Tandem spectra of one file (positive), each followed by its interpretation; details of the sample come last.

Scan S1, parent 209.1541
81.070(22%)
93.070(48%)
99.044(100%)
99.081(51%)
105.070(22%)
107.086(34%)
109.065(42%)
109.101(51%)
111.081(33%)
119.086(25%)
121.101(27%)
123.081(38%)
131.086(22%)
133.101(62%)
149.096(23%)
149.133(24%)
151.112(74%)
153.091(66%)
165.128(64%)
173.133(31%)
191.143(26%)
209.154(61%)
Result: The ion is C13H21O2+. RT 3.5 min.
Annotated peaks: 81.070 C6H9+; 93.070 C7H9+; 99.044 C5H7O2+; 99.081 C6H11O+; 105.070 C8H9+; 107.086 C8H11+; 109.065 C7H9O+; 109.101 C8H13+; 111.081 C7H11O+; 119.086 C9H11+; 131.086 C10H11+; 149.133 C11H17+; 151.112 C10H15O+; 153.091 C9H13O2+; 165.128 C11H17O+; 173.133 C13H17+; 191.143 C13H19O+; 209.154 C13H21O2+ precursor

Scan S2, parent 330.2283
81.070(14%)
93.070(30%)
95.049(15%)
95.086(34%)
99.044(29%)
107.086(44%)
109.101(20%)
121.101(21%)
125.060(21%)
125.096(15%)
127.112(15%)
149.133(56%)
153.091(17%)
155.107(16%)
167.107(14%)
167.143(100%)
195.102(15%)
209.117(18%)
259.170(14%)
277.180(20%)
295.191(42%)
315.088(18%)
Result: Likely formula C17H28O5 ([M+NH4]+, ion C17H32NO5+). RT 3.4 min.
Annotated peaks: 81.070 C6H9+; 93.070 C7H9+; 95.049 C6H7O+; 95.086 C7H11+; 99.044 C5H7O2+; 107.086 C8H11+; 109.101 C8H13+; 125.060 C7H9O2+; 127.112 C8H15O+; 149.133 C11H17+; 153.091 C9H13O2+; 155.107 C9H15O2+; 167.107 C10H15O2+; 167.143 C11H19O+; 259.170 C17H23O2+; 277.180 C17H25O3+; 295.191 C17H27O4+

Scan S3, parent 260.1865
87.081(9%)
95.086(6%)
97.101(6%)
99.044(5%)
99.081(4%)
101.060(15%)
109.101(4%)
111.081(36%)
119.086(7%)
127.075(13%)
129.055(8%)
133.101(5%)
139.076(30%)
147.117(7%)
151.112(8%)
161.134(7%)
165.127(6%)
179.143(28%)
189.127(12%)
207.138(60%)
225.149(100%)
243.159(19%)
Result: The ion is C13H26NO4+. RT 3.5 min.
Annotated peaks: 87.081 C5H11O+; 95.086 C7H11+; 97.101 C7H13+; 99.044 C5H7O2+; 101.060 C5H9O2+; 109.101 C8H13+; 111.081 C7H11O+; 119.086 C9H11+; 127.075 C7H11O2+; 129.055 C6H9O3+; 139.076 C8H11O2+; 151.112 C10H15O+; 161.134 C12H17+; 165.127 C11H17O+; 179.143 C12H19O+; 189.127 C13H17O+; 207.138 C13H19O2+; 225.149 C13H21O3+; 243.159 C13H23O4+

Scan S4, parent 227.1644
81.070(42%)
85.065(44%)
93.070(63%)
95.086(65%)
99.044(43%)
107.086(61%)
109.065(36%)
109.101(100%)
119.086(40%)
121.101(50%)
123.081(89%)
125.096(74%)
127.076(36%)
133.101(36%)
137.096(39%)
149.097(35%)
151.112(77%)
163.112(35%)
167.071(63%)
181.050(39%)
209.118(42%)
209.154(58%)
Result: Likely formula C13H22O3 ([M+H]+, ion C13H23O3+). RT 3.5 min.
Annotated peaks: 81.070 C6H9+; 85.065 C5H9O+; 93.070 C7H9+; 95.086 C7H11+; 99.044 C5H7O2+; 107.086 C8H11+; 109.065 C7H9O+; 109.101 C8H13+; 119.086 C9H11+; 127.076 C7H11O2+; 137.096 C9H13O+; 151.112 C10H15O+; 163.112 C11H15O+; 209.154 C13H21O2+
Structure candidates for C13H22O3 [M+H]+, most likely first: 6,6-dimethyl-2,5,10-undecanetrione, CC(=O)CCCC(C)(C)C(=O)CCC(C)=O, p=0.19; something else, p=0.81

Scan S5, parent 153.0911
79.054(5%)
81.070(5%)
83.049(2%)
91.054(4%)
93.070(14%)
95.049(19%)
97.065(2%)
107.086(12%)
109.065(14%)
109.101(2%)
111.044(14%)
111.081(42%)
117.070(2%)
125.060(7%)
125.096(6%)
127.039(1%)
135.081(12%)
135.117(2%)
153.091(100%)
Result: The ion is C9H13O2+. RT 3.4 min.
Annotated peaks: 79.054 C6H7+; 81.070 C6H9+; 83.049 C5H7O+; 91.054 C7H7+; 93.070 C7H9+; 95.049 C6H7O+; 97.065 C6H9O+; 107.086 C8H11+; 109.065 C7H9O+; 109.101 C8H13+; 111.044 C6H7O2+; 111.081 C7H11O+; 125.060 C7H9O2+; 153.091 C9H13O2+ precursor

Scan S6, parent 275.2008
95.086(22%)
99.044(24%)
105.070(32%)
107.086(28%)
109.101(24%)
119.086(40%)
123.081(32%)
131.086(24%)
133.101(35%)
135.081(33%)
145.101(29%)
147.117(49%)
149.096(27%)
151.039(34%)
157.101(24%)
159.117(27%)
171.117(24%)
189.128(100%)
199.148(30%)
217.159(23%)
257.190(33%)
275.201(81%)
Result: The ion is C18H27O2+. RT 3.5 min.
Annotated peaks: 95.086 C7H11+; 99.044 C5H7O2+; 105.070 C8H9+; 107.086 C8H11+; 109.101 C8H13+; 119.086 C9H11+; 131.086 C10H11+; 157.101 C12H13+; 159.117 C12H15+; 171.117 C13H15+; 189.128 C13H17O+; 199.148 C15H19+; 217.159 C15H21O+; 257.190 C18H25O+; 275.201 C18H27O2+ precursor

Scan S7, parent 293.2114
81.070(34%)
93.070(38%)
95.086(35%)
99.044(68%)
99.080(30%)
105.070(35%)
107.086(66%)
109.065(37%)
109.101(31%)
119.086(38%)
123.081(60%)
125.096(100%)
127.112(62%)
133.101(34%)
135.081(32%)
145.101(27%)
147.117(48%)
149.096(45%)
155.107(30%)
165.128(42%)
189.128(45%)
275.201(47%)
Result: The ion is C18H29O3+. RT 3.5 min.
Annotated peaks: 81.070 C6H9+; 93.070 C7H9+; 95.086 C7H11+; 99.044 C5H7O2+; 99.080 C6H11O+; 105.070 C8H9+; 107.086 C8H11+; 109.065 C7H9O+; 109.101 C8H13+; 119.086 C9H11+; 127.112 C8H15O+; 155.107 C9H15O2+; 165.128 C11H17O+; 189.128 C13H17O+; 275.201 C18H27O2+

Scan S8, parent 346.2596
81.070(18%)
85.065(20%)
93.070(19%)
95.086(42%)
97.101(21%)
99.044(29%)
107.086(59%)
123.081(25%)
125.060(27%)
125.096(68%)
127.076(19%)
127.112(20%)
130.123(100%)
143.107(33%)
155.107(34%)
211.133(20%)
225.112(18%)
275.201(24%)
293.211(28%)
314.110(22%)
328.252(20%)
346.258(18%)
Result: Best ion formula, uncertain: C18H36NO5+. RT 3.4 min.
Annotated peaks: 81.070 C6H9+; 85.065 C5H9O+; 93.070 C7H9+; 95.086 C7H11+; 97.101 C7H13+; 99.044 C5H7O2+; 107.086 C8H11+; 125.060 C7H9O2+; 127.076 C7H11O2+; 127.112 C8H15O+; 143.107 C8H15O2+; 155.107 C9H15O2+; 275.201 C18H27O2+; 293.211 C18H29O3+; 346.258 C18H36NO5+ precursor

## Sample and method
MS platform: Q Exactive
Study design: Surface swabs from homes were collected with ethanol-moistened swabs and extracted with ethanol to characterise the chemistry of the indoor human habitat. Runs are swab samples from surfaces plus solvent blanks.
Run type: blank
Project: Homechem LCMS data
